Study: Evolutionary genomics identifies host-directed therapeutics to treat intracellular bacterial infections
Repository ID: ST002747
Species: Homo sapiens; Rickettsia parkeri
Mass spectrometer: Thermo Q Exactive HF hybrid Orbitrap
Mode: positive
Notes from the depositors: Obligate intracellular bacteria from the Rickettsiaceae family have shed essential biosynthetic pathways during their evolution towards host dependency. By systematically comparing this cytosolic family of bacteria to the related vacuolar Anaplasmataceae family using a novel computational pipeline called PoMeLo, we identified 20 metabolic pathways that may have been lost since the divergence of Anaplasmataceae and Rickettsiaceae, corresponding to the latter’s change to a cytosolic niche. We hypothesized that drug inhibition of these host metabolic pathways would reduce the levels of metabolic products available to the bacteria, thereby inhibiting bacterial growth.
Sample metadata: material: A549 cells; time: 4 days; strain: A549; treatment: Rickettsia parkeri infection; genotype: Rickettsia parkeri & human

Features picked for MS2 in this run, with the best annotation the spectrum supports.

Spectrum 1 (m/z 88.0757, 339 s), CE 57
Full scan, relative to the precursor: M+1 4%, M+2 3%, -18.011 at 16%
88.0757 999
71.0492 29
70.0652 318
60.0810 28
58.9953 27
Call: Ion C4H10NO+, likely [M+H]+ of C4H9NO; structure open. (p = 0.92).
Peaks:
  88.0757 C4H10NO+ precursor
  71.0492 C4H7O+ (loss of NH3)
  70.0652 C4H8N+ (loss of H2O)
  60.0810 C3H10N+ (loss of CO)
Ranked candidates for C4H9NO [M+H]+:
  3-aminobutan-2-one, CC(=O)C(C)N, p=0.07
  Isobutyramide, CC(C)C(N)=O, p=0.05
  not listed, p=0.88

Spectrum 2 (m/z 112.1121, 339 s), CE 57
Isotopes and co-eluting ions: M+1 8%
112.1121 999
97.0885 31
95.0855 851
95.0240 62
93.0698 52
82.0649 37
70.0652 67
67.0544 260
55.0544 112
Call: Composition C7H14N+; not identified further. (p = 1.00).
Peaks:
  112.1121 C7H14N+ precursor
  95.0855 C7H11+ (loss of NH3)
  82.0649 C5H8N+ (loss of C2H6)
  70.0652 C4H8N+ (loss of C3H6)
  67.0544 C5H7+ (loss of C2H7N)
  55.0544 C4H7+ (loss of C3H7N)

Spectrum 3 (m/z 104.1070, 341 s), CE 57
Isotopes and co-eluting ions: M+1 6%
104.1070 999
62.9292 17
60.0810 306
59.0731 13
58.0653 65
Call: Composition C5H14NO+; not identified further. Possibly formed in the source. (p = 1.00).
Peaks:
  104.1070 C5H14NO+ precursor
  60.0810 C3H10N+ (loss of C2H4O)
  58.0653 C3H8N+ (loss of C2H6O)

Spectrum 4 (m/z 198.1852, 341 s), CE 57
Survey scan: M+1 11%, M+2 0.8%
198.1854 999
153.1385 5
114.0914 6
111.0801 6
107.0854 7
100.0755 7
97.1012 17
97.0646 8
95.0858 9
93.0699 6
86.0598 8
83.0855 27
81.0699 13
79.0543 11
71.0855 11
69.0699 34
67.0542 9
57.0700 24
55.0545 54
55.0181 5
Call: Composition C12H24NO+; not identified further. (p = 1.00).
Peaks:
  198.1854 C12H24NO+ precursor
  114.0914 C6H12NO+ (loss of C6H12)
  111.0801 C7H11O+ (loss of C5H13N)
  107.0854 C8H11+ (loss of C4H13NO)
  100.0755 C5H10NO+ (loss of C7H14)
  97.1012 C7H13+
  97.0646 C6H9O+
  95.0858 C7H11+
  93.0699 C7H9+
  86.0598 C4H8NO+
  83.0855 C6H11+
  81.0699 C6H9+
  79.0543 C6H7+
  71.0855 C5H11+
  69.0699 C5H9+
  67.0542 C5H7+
  57.0700 C4H9+
  55.0545 C4H7+
  55.0181 C3H3O+
Ranked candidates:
  Azacyclotridecan-2-one, O=C1CCCCCCCCCCCN1 as [M+H]+, p=0.45
  5-aminododecanoic acid, CCCCCCCC(N)CCCC(=O)O as [M+H-H2O]+, p=0.03
  not listed, p=0.52

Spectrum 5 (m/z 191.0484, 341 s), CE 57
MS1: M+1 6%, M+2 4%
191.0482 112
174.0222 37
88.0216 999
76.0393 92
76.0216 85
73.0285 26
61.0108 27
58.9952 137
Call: Ion C6H11N2O3S+, likely [M+H]+ of C6H10N2O3S; structure open. (p = 1.00).
Peaks:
  191.0482 C6H11N2O3S+ precursor
  88.0216 C3H6NS+
  76.0393 C2H6NO2+
  76.0216 C2H6NS+
  58.9952 C2H3S+
Ranked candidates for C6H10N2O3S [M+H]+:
  2-[[(4R)-1,3-thiazolidine-4-carbonyl]amino]acetic acid, O=C(O)CNC(=O)C1CSCN1 (in silico), p=0.19
  not listed, p=0.81

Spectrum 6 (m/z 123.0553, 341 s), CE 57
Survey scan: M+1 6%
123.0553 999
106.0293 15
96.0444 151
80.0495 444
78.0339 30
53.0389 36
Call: Level 2: Nicotinamide | C6H6N2O | [M+H]+ | N=C(O)c1cccnc1.
Peaks:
  123.0553 C6H7N2O+ precursor
  106.0293 C6H4NO+ (loss of NH3)
  96.0444 C5H6NO+ (loss of HCN)
  80.0495 C5H6N+ (loss of HNCO)
  78.0339 C5H4N+ (loss of CH3NO)
  53.0389 C4H5+ (loss of C2H2N2O)

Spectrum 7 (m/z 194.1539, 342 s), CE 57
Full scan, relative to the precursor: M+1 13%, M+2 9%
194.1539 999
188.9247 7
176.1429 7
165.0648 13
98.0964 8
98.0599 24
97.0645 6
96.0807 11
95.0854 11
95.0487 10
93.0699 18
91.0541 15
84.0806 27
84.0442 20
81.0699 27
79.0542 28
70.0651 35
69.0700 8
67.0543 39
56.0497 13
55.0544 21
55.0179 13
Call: Ion C12H20NO+, likely [M+H]+ of C12H19NO; structure open. (p = 0.85).
Peaks:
  194.1539 C12H20NO+ precursor
  176.1429 C12H18N+ (loss of H2O)
  98.0964 C6H12N+ (loss of C6H8O)
  98.0599 C5H8NO+ (loss of C7H12)
  97.0645 C6H9O+ (loss of C6H11N)
  96.0807 C6H10N+ (loss of C6H10O)
  95.0854 C7H11+ (loss of C5H9NO)
  95.0487 C6H7O+ (loss of C6H13N)
  93.0699 C7H9+
  91.0541 C7H7+
  84.0806 C5H10N+
  84.0442 C4H6NO+
  81.0699 C6H9+
  79.0542 C6H7+
  70.0651 C4H8N+
  69.0700 C5H9+
  67.0543 C5H7+
  56.0497 C3H6N+
  55.0544 C4H7+
  55.0179 C3H3O+
Ranked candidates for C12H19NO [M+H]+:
  1-azatricyclo[7.3.1.05,13]tridecan-2-one, O=C1CCC2CCCC3CCCN1C32, p=0.15
  4-methyl-9-azatricyclo[7.3.0.03,5]dodecan-8-one, CC1C2CCC(=O)N3CCCC3CC12, p=0.06
  C=CCC1CCCC(=O)N2CCCC12, p=0.05
  not listed, p=0.74

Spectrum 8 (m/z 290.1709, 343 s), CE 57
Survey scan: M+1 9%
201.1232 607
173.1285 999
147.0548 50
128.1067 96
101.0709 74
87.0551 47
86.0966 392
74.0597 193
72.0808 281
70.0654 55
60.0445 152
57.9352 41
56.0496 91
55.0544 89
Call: Ion C12H24N3O5+, likely [M+H]+ of C12H23N3O5; structure open. (p = 0.99).
Peaks:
  201.1232 C9H17N2O3+ (loss of C3H7NO2)
  173.1285 C8H17N2O2+
  147.0548 C8H7N2O+
  128.1067 C7H14NO+
  101.0709 C4H9N2O+
  87.0551 C3H7N2O+
  86.0966 C5H12N+
  74.0597 C3H8NO+
  72.0808 C4H10N+
  70.0654 C4H8N+
  60.0445 C2H6NO+
  56.0496 C3H6N+
  55.0544 C4H7+
Ranked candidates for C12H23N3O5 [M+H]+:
  Ser-Ile-Ala, CCC(C)C(NC(=O)C(N)CO)C(=O)NC(C)C(=O)O, p=0.07
  Leu-Ser-Ala, CC(C)CC(N)C(=O)NC(CO)C(=O)NC(C)C(=O)O, p=0.05
  Ser-Leu-Ala, CC(C)CC(NC(=O)C(N)CO)C(=O)NC(C)C(=O)O, p=0.05
  not listed, p=0.83

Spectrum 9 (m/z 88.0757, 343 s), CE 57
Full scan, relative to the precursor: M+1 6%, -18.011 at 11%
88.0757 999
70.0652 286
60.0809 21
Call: Composition C4H10NO+; not identified further. Possibly formed in the source. (p = 1.00).
Peaks:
  88.0757 C4H10NO+ precursor
  70.0652 C4H8N+ (loss of H2O)
  60.0809 C3H10N+ (loss of CO)

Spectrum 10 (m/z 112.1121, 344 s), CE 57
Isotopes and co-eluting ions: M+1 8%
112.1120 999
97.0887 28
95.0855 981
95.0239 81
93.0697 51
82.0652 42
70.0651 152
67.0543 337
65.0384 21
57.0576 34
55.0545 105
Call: Composition C7H14N+; not identified further. (p = 1.00).
Peaks:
  112.1120 C7H14N+ precursor
  95.0855 C7H11+ (loss of NH3)
  82.0652 C5H8N+ (loss of C2H6)
  70.0651 C4H8N+ (loss of C3H6)
  67.0543 C5H7+ (loss of C2H7N)
  55.0545 C4H7+ (loss of C3H7N)

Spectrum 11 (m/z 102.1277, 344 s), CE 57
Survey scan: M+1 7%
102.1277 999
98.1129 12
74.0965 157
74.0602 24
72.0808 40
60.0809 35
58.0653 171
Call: Composition C6H16N+; not identified further. Class: Organonitrogen compounds. (p = 1.00).
Peaks:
  102.1277 C6H16N+ precursor
  74.0965 C4H12N+ (loss of C2H4)
  72.0808 C4H10N+ (loss of C2H6)
  60.0809 C3H10N+ (loss of C3H6)
  58.0653 C3H8N+ (loss of C3H8)

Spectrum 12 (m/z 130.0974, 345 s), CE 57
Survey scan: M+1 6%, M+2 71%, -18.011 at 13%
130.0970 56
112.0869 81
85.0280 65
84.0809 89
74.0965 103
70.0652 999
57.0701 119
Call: Ion C5H12N3O+, likely [M+H]+ of C5H11N3O; structure open. (p = 0.75).
Peaks:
  130.0970 C5H12N3O+ precursor
  112.0869 C5H10N3+ (loss of H2O)
  74.0965 C4H12N+ (loss of CN2O)
  70.0652 C4H8N+ (loss of CH4N2O)
  57.0701 C4H9+ (loss of CH3N3O)

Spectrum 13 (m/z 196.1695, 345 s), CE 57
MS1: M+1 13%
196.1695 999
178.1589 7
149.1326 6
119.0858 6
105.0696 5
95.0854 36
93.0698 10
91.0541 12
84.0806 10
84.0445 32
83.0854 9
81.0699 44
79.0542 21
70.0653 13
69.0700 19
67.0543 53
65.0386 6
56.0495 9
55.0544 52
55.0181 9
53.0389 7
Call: Ion C12H22NO+, likely [M+H]+ of C12H21NO; structure open. (p = 0.75).
Peaks:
  196.1695 C12H22NO+ precursor
  178.1589 C12H20N+ (loss of H2O)
  149.1326 C11H17+ (loss of CH5NO)
  119.0858 C9H11+ (loss of C3H11NO)
  105.0696 C8H9+ (loss of C4H13NO)
  95.0854 C7H11+
  93.0698 C7H9+
  91.0541 C7H7+
  84.0806 C5H10N+
  84.0445 C4H6NO+
  83.0854 C6H11+
  81.0699 C6H9+
  79.0542 C6H7+
  70.0653 C4H8N+
  69.0700 C5H9+
  67.0543 C5H7+
  65.0386 C5H5+
  56.0495 C3H6N+
  55.0544 C4H7+
  55.0181 C3H3O+
  53.0389 C4H5+
Ranked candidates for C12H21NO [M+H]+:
  5-[(E)-oct-1-enyl]pyrrolidin-2-one, CCCCCCC=CC1CCC(=O)N1, p=0.16
  not listed, p=0.84

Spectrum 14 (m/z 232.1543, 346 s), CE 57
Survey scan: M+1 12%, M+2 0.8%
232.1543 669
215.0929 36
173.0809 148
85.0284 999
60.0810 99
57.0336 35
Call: Composition C11H22NO4+; not identified further. (p = 1.00).
Peaks:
  232.1543 C11H22NO4+ precursor
  173.0809 C8H13O4+ (loss of C3H9N)
  85.0284 C4H5O2+
  60.0810 C3H10N+

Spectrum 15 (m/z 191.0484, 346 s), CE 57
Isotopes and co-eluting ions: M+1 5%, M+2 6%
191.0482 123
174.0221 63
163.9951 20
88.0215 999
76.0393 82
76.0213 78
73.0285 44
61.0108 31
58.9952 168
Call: Ion C6H11N2O3S+, likely [M+H]+ of C6H10N2O3S; structure open. Class: Carboxylic acids and derivatives. (p = 0.99).
Peaks:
  191.0482 C6H11N2O3S+ precursor
  174.0221 C6H8NO3S+ (loss of NH3)
  88.0215 C3H6NS+
  76.0393 C2H6NO2+
  76.0213 C2H6NS+
  73.0285 C3H5O2+
  58.9952 C2H3S+
Ranked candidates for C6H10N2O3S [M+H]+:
  2-[[(4R)-1,3-thiazolidine-4-carbonyl]amino]acetic acid, O=C(O)CNC(=O)C1CSCN1 (in silico), p=0.19
  not listed, p=0.81

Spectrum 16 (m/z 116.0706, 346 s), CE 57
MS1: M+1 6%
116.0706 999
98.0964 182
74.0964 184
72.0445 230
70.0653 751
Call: Ion C5H10NO2+, likely [M+H]+ of C5H9NO2; structure open. Class: Carboxylic acids and derivatives. (p = 0.91).
Peaks:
  116.0706 C5H10NO2+ precursor
  72.0445 C3H6NO+ (loss of C2H4O)
  70.0653 C4H8N+ (loss of CH2O2)
Ranked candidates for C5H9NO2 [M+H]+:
  Proline, O=C(O)C1CCCN1, p=0.38
  not listed, p=0.62

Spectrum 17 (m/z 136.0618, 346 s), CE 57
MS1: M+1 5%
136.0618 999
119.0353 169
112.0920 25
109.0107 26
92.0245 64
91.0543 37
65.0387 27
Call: Composition C5H6N5+; not identified further. (p = 1.00).
Peaks:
  136.0618 C5H6N5+ precursor
  119.0353 C5H3N4+ (loss of NH3)
  92.0245 C4H2N3+ (loss of CH4N2)

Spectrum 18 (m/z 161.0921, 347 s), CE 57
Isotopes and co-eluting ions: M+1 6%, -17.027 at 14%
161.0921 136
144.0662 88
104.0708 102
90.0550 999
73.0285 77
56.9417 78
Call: Composition C6H13N2O3+; not identified further. (p = 1.00).
Peaks:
  161.0921 C6H13N2O3+ precursor
  144.0662 C6H10NO3+ (loss of NH3)
  104.0708 C4H10NO2+ (loss of C2H3NO)
  90.0550 C3H8NO2+ (loss of C3H5NO)
  73.0285 C3H5O2+ (loss of C3H8N2O)

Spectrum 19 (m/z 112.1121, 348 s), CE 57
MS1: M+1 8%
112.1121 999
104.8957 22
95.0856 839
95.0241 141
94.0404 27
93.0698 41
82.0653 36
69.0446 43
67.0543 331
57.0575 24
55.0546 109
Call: Composition C7H14N+; not identified further. (p = 1.00).
Peaks:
  112.1121 C7H14N+ precursor
  95.0856 C7H11+ (loss of NH3)
  82.0653 C5H8N+ (loss of C2H6)
  67.0543 C5H7+ (loss of C2H7N)
  55.0546 C4H7+ (loss of C3H7N)

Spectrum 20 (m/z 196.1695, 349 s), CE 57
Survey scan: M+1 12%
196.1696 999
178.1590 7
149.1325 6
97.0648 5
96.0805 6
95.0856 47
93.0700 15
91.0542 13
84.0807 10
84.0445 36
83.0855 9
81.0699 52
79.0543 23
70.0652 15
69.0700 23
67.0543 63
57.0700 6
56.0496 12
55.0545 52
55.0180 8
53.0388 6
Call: Ion C12H22NO+, likely [M+H]+ of C12H21NO; structure open. (p = 0.75).
Peaks:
  196.1696 C12H22NO+ precursor
  178.1590 C12H20N+ (loss of H2O)
  149.1325 C11H17+ (loss of CH5NO)
  97.0648 C6H9O+ (loss of C6H13N)
  96.0805 C6H10N+
  95.0856 C7H11+
  93.0700 C7H9+
  91.0542 C7H7+
  84.0807 C5H10N+
  84.0445 C4H6NO+
  83.0855 C6H11+
  81.0699 C6H9+
  79.0543 C6H7+
  70.0652 C4H8N+
  69.0700 C5H9+
  67.0543 C5H7+
  57.0700 C4H9+
  56.0496 C3H6N+
  55.0545 C4H7+
  55.0180 C3H3O+
  53.0388 C4H5+
Ranked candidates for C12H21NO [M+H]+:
  5-[(E)-oct-1-enyl]pyrrolidin-2-one, CCCCCCC=CC1CCC(=O)N1, p=0.17
  not listed, p=0.83
